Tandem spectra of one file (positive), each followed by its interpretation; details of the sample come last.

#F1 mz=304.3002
58.066:15 = C3H8N+, 91.054:45 = C7H7+, 175.075:1, 208.883:2, 212.237:22 = C14H30N+ (C7H8 lost), 226.893:2, 236.250:1, 263.904:2, 296.837:1, 304.300:100 = precursor
Best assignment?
Composition C21H38N+; not identified further. Likely class: Benzene and substituted derivatives. Retention 336 s.

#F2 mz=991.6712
61.924:3, 86.097:12 = C5H12N+, 104.107:100 = C5H14NO+, 150.976:4, 184.074:88 = C5H15NO4P+, 313.275:4, 478.328:5, 496.341:27
Best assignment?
Composition C48H101N2O14P2+; not identified further. Likely class: Glycerophospholipids. Retention 658 s.

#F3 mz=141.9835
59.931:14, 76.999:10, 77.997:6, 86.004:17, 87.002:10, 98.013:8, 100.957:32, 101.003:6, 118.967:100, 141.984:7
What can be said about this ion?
Unknown. Retention 503 s.

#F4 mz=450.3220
76.040:37 = C2H6NO2+, 107.086:9 = C8H11+, 158.082:18 = C7H12NO3+ (piece *C(C)CCC(=O)NCC(=O)O), 175.148:9 = C13H19+, 189.164:9 = C14H21+, 201.164:19 = C15H21+, 215.179:11 = C16H23+, 321.259:15 = C24H33+, 339.269:25 = C24H35O+, 414.301:100 = C26H40NO3+ (2 H2O lost)
Best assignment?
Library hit: Glycoursodeoxycholic acid; C26H43NO5; [M+H]+; CC(CCC(=O)NCC(=O)O)C1CCC2C3C(O)CC4CC(O)CCC4(C)C3CCC12C. Class: Lipids and lipid-like molecules > Steroids and steroid derivatives. Retention 581 s.

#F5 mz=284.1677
67.055:45 = C5H7+, 79.055:70 = C6H7+, 81.070:46 = C6H9+, 88.022:54 = C3H6NS+, 93.070:100 = C7H9+, 107.086:38 = C8H11+, 121.101:34 = C9H13+, 134.027:39 = C4H8NO2S+, 163.148:42 = C12H19+, 284.168:77 = precursor
Which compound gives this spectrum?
Composition C15H26NO2S+; not identified further. Retention 557 s.

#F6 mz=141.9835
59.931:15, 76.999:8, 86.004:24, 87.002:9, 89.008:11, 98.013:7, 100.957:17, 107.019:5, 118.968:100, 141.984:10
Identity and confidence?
Unknown. Retention 578 s.

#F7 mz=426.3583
60.081:14 = C3H10N+, 85.029:100 = C4H5O2+, 95.085:2, 144.102:3, 367.285:3, 426.359:48 = precursor
Best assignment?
Composition C25H48NO4+; not identified further. Likely class: Fatty Acyls. Retention 635 s.

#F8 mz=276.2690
58.066:12 = C3H8N+, 91.054:43 = C7H7+, 184.206:25 = C12H26N+ (C7H8 lost), 211.927:2, 276.269:100 = precursor
What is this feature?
Composition C19H34N+; not identified further. Likely class: Benzene and substituted derivatives. Retention 525 s.

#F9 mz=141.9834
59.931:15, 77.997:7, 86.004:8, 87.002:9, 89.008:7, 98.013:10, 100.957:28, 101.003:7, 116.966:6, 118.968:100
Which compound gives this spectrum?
Unknown. Retention 302 s.

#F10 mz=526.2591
76.022:12 = C2H6NS+, 130.050:2, 162.022:15 = C5H8NO3S+, 179.049:27, 203.144:3, 219.175:100 = C15H23O+, 233.059:8, 308.091:30 = C10H18N3O6S+
What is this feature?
C25H40N3O7S+; most likely C25H39N3O7S as [M+H]+. No structure assigned. Retention 476 s.
Possible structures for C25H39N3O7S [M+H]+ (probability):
  0.30 CC(C)(C)c1cc(CSCC(NC(=O)CCC(N)C(=O)O)C(=O)NCC(=O)O)cc(C(C)(C)C)c1O
  0.70 not listed

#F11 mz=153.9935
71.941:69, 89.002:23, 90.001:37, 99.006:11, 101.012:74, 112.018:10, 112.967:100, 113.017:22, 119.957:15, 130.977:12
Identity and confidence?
No annotation. Retention 660 s.

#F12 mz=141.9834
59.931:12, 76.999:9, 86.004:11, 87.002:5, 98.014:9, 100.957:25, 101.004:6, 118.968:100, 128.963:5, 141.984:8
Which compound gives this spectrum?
Unknown. Retention 441 s.

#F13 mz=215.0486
125.071:28 = C6H9N2O+ (C2H2O2S lost), 141.066:2, 169.061:100 = C7H9N2O3+ (CH2S lost), 215.049:18 = precursor
What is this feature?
Best ion formula, uncertain: C8H11N2O3S+. Retention 72 s.

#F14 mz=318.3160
58.066:12 = C3H8N+, 91.054:42 = C7H7+, 226.253:20 = C15H32N+ (C7H8 lost), 318.316:100 = precursor
Identity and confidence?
Composition C22H40N+; not identified further. Likely class: Benzene and substituted derivatives. Retention 617 s.

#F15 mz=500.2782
62.061:88 = C2H8NO+, 67.055:29 = C5H7+, 91.054:30 = C7H7+, 93.070:25 = C7H9+, 95.086:30 = C7H11+, 105.070:26 = C8H9+, 119.086:23 = C9H11+, 131.086:23 = C10H11+, 328.264:25 = C22H34NO+, 359.259:100 = C23H35O3+
Identity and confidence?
Lipid: LPE 20:5 (C25H42NO7P, [M+H]+). Double-bond position and branching are not determined. Retention 630 s.

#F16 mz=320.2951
58.066:10 = C3H8N+, 91.054:34 = C7H7+, 228.232:20 = C14H30NO+ (C7H8 lost), 320.295:100 = precursor
What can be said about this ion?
C21H38NO+; most likely C21H38NO as [M]+. No structure assigned. Likely class: Benzene and substituted derivatives. Retention 444 s.
Possible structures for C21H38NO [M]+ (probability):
  0.48 benzyl-(12-hydroxydodecyl)-dimethylazanium, C[N+](C)(CCCCCCCCCCCCO)Cc1ccccc1
  0.12 benzyl-(2-hydroxydodecyl)-dimethylazanium, CCCCCCCCCCC(O)C[N+](C)(C)Cc1ccccc1
  0.10 benzyl-(11-hydroxydodecyl)-dimethylazanium, CC(O)CCCCCCCCCC[N+](C)(C)Cc1ccccc1
  0.30 not listed

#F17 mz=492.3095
60.081:5 = C3H10N+, 86.097:18 = C5H12N+, 104.107:99 = C5H14NO+, 125.000:7 = C2H6O4P+, 184.074:100 = C5H15NO4P+, 474.298:5 = C24H45NO6P+ (H2O lost), 492.308:12 = precursor
Identity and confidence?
Fragments are those of a lysophosphatidylcholine. Mass fits LPC 16:2, C24H46NO7P, as [M+H]+. Retention 627 s.

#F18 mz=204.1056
58.996:17 = C2H3S+, 76.022:12 = C2H6NS+, 81.070:41 = C6H9+, 86.990:12 = C3H3OS+, 100.112:78 = C6H14N+, 105.001:11 = C3H5O2S+ (C6H13N lost), 115.058:18 = C6H11S+ (C3H7NO2 lost), 158.100:30 = C8H16NS+ (CH2O2 lost), 187.079:100 = C9H15O2S+ (NH3 lost), 204.106:60 = precursor
Which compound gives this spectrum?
C9H18NO2S+; most likely C9H17NO2S as [M+H]+. No structure assigned. Likely class: Carboxylic acids and derivatives. Retention 289 s.
Possible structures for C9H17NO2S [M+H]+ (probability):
  0.27 2-pentyl-1,3-thiazolidine-4-carboxylic acid, CCCCCC1NC(C(=O)O)CS1
  0.12 2-pentan-2-yl-1,3-thiazolidine-4-carboxylic acid, CCCC(C)C1NC(C(=O)O)CS1
  0.04 CC(C)CCC1NC(C(=O)O)CS1 (in silico)
  0.03 CCC(C)CC1NC(C(=O)O)CS1 (in silico)
  0.54 not listed

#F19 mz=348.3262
58.066:12 = C3H8N+, 91.054:36 = C7H7+, 136.062:5, 256.264:22 = C16H34NO+ (C7H8 lost), 272.236:1, 283.875:1, 348.327:100 = precursor
Identity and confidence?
Composition C23H42NO+; not identified further. Likely class: Benzene and substituted derivatives. Retention 506 s.

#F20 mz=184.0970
60.081:20 = C3H10N+, 86.097:100 = C5H12N+ (C4H2O3 lost), 95.049:12 = C6H7O+ (C3H7NO2 lost), 113.964:15, 114.966:11, 124.076:63 = C7H10NO+ (C2H4O2 lost), 125.000:60, 142.948:10, 166.087:11 = C9H12NO2+ (H2O lost), 184.097:85 = precursor
Annotation?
Composition C9H14NO3+; not identified further. Possibly formed in the source. Retention 81 s.

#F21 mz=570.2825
177.064:14 = C7H10N2NaO2+, 203.043:11 = C8H8N2NaO3+, 221.054:16 = C8H10N2NaO4+, 251.065:16, 278.075:21, 279.059:15, 338.213:10 = C17H33NNaO2S+, 384.218:10, 441.240:100 = C20H38N2NaO5S+, 570.282:82 = precursor
Which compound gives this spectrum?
C25H45N3NaO8S+; most likely C25H45N3O8S as [M+Na]+. No structure assigned. Likely class: Carboxylic acids and derivatives. Retention 620 s.
Possible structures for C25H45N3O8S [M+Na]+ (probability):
  0.08 CCCCCCCCCCCC(O)C(CC=O)SCC(NC(=O)CCC(N)C(=O)O)C(=O)NCC(=O)O
  0.05 CCCCCCCCCCCCOC(=O)CCSCC(NC(=O)CCC(N)C(=O)O)C(=O)NCC(=O)O (in silico)
  0.87 not listed

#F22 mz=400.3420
60.081:12 = C3H10N+, 85.029:100 = C4H5O2+, 341.269:7 = C20H37O4+ (C3H9N lost), 400.342:56 = precursor
Identity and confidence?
Fragments are those of a acylcarnitine. Mass fits CAR 16:0, C23H45NO4, as [M+H]+. The spectrum gives chain length, not branching or attachment site. Retention 629 s.

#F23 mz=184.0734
60.081:9 = C3H10N+, 86.097:45 = C5H12N+ (H3PO4 lost), 113.964:4, 114.966:3, 120.081:32, 125.000:30 = C2H6O4P+ (C3H9N lost), 142.948:3, 166.050:2, 166.086:6, 184.074:100 = precursor
What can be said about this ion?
Composition C5H15NO4P+; not identified further. Likely class: Organonitrogen compounds. Retention 66 s.

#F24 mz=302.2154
76.022:13 = C2H6NS+, 81.070:17 = C6H9+, 87.026:17 = C4H7S+, 95.086:16 = C7H11+, 97.101:13 = C7H13+, 109.101:11 = C8H13+, 198.222:41 = C13H28N+, 256.209:20 = C15H30NS+ (CH2O2 lost), 285.189:24 = C16H29O2S+ (NH3 lost), 302.215:100 = precursor
Annotation?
C16H32NO2S+; most likely C16H31NO2S as [M+H]+. No structure assigned. Likely class: Carboxylic acids and derivatives. Retention 645 s.
Possible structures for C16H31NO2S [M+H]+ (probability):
  0.44 2-dodecyl-1,3-thiazolidine-4-carboxylic acid, CCCCCCCCCCCCC1NC(C(=O)O)CS1
  0.04 CCCCCCCCCCC(C)C1NC(C(=O)O)CS1 (in silico)
  0.52 not listed

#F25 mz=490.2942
60.081:6 = C3H10N+, 86.097:21 = C5H12N+, 104.107:96 = C5H14NO+, 125.000:7 = C2H6O4P+, 184.074:100 = C5H15NO4P+, 472.282:3, 490.295:8 = precursor
Which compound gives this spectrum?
[M+H]+ of LPC 16:3, C24H44NO7P (rule-based lipid annotation). Retention 597 s.

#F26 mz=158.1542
57.070:6 = C4H9+, 72.081:2 = C4H10N+ (C5H10O lost), 78.997:2, 97.008:3, 98.097:2 = C6H12N+ (C3H8O lost), 102.092:31 = C5H12NO+ (C4H8 lost), 106.992:10, 116.960:2, 125.003:8, 158.154:100 = precursor
What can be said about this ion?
Composition C9H20NO+; not identified further. Retention 507 s.

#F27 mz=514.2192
221.053:8 = C8H10N2NaO4+, 251.066:8 = C11H11N2O5+, 278.076:13, 279.060:15, 283.134:15, 328.155:15, 385.177:100 = C16H30N2NaO5S+, 429.206:8 = C20H33N2O6S+ (CH4NNaO2 lost), 469.195:9, 514.221:75 = precursor
Best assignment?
C21H37N3NaO8S+; most likely C21H37N3O8S as [M+Na]+. No structure assigned. Retention 471 s.

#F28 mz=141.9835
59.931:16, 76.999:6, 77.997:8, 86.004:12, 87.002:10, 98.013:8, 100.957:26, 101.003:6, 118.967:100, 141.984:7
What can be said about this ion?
Unassigned. Retention 481 s.

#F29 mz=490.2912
86.097:14 = C5H12N+, 104.107:100 = C5H14NO+, 146.982:16 = C2H5NaO4P+, 285.243:10 = C17H33O3+, 431.218:29 = C19H37NaO7P+ (C3H9N lost), 490.292:8 = precursor
What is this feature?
Lipid LPC 14:0 (C22H46NO7P, [M+Na]+), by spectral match. The spectrum gives chain length, not branching or attachment site. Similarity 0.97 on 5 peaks. Retention 625 s.

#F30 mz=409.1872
144.081:2, 146.060:15 = C9H8NO+, 159.091:2, 188.071:100 = C11H10NO2+, 205.097:31 = C11H13N2O2+
What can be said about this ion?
Composition C22H25N4O4+; not identified further. Likely class: Indoles and derivatives. Retention 99 s.
Possible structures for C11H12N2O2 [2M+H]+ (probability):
  0.30 Tryptophan, NC(Cc1c[nH]c2ccccc12)C(=O)O
  0.70 not listed

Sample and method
Source: Mus musculus
MS platform: Q Exactive
Preparation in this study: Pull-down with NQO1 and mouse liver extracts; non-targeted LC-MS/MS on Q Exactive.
Material: liver extract
Dataset: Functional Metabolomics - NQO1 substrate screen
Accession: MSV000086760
